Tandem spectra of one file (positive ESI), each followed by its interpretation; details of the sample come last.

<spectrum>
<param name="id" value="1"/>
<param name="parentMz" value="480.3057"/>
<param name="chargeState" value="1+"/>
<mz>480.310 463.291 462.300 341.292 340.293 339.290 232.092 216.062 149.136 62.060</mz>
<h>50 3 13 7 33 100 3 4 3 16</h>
<label>"C23H47NO7P+ precursor" "" "C23H45NO6P+" "" "" "C21H39O3+" "" "C5H15NO6P+" "" "C2H8NO+"</label>
</spectrum>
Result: Lipid: LPE 18:1 (C23H46NO7P, [M+H]+). tR 2.3 min.

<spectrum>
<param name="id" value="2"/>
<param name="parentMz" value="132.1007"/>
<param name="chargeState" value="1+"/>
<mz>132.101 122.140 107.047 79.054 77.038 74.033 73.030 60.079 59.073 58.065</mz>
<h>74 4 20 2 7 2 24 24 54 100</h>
<label>"C6H14NO2+ precursor" "" "" "" "" "" "C3H5O2+" "" "" "C3H8N+"</label>
</spectrum>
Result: C6H14NO2+; most likely C6H13NO2 as [M+H]+. No structure assigned. tR 0.2 min.
Chance of each structure for C6H13NO2 [M+H]+: Beta-alanine betaine, C[N+](C)(C)CCC(=O)[O-] 56%; something else 44%

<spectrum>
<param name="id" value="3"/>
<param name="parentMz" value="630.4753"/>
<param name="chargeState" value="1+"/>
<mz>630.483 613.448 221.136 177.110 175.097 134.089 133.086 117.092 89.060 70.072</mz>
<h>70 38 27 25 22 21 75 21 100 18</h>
<label>"C31H68NO11+ precursor" "C31H65O11+" "C10H21O5+" "C8H17O4+" "C8H15O4+" "" "C6H13O3+" "C6H13O2+" "C4H9O2+" ""</label>
</spectrum>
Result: C31H68NO11+; most likely C31H64O11 as [M+NH4]+. No structure assigned. tR 2.4 min.
Chance of each structure for C31H64O11 [M+NH4]+: CCCCCCCCCCCOCCOCCOCCOCCOCCOCCOCCOCCOCCOCCO 53%; something else 47%

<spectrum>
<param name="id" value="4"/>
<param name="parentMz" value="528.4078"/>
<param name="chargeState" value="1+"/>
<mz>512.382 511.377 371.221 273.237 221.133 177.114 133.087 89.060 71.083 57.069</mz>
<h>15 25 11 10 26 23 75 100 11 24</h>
<label>"C25H54NO9+" "C26H55O9+" "" "" "C17H17+" "" "C6H13O3+" "C4H9O2+" "" "C4H9+"</label>
</spectrum>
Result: Ion formula C26H58NO9+; adduct and structure open. tR 2.4 min.

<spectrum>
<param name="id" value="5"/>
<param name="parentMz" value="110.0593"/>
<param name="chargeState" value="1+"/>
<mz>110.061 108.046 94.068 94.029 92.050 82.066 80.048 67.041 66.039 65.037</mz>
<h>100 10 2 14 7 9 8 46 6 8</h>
<label>"C6H8NO+ precursor" "" "" "C5H4NO+" "C6H6N+" "C5H8N+" "C5H6N+" "" "" "C5H5+"</label>
</spectrum>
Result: C6H7NO, [M+H]+: 6-Methyl-3-hydroxypyridine or an isomer (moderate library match). Cc1ccc(O)cn1. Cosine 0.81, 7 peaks. tR 3.3 min.

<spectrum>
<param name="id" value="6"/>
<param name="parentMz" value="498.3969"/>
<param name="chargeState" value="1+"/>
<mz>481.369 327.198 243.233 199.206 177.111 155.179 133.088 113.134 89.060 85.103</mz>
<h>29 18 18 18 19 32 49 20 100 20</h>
<label>"C25H53O8+" "C14H31O8+" "C15H31O2+" "C13H27O+" "C8H17O4+" "C11H23+" "" "" "C4H9O2+" ""</label>
</spectrum>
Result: Ion formula C25H56NO8+; adduct and structure open. Likely class: Organooxygen compounds. tR 2.5 min.

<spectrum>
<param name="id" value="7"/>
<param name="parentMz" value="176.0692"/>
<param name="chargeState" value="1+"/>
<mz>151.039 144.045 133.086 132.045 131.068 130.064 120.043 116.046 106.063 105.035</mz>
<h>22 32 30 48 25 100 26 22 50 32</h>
<label>"" "C9H6NO+" "" "C8H6NO+" "" "C9H8N+" "C7H6NO+" "" "" "C7H5O+"</label>
</spectrum>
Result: C10H10NO2+; most likely C10H9NO2 as [M+H]+. No structure assigned. tR 1.6 min.
Chance of each structure for C10H9NO2 [M+H]+: Indoxyl acetate, CC(=O)Oc1c[nH]c2ccccc12 4%; 1-phenylpyrrolidine-2,5-dione, O=C1CCC(=O)N1c1ccccc1 4%; 2-Methylquinoline-3,4-diol, Cc1nc2ccccc2c(O)c1O 4%; something else 88%

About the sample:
Species: Antarctic bacteria
Acquired on: Agilent QTOF
Run details: medium: ISP2; treatment: sodium nitroprusside (SNP)
Dataset: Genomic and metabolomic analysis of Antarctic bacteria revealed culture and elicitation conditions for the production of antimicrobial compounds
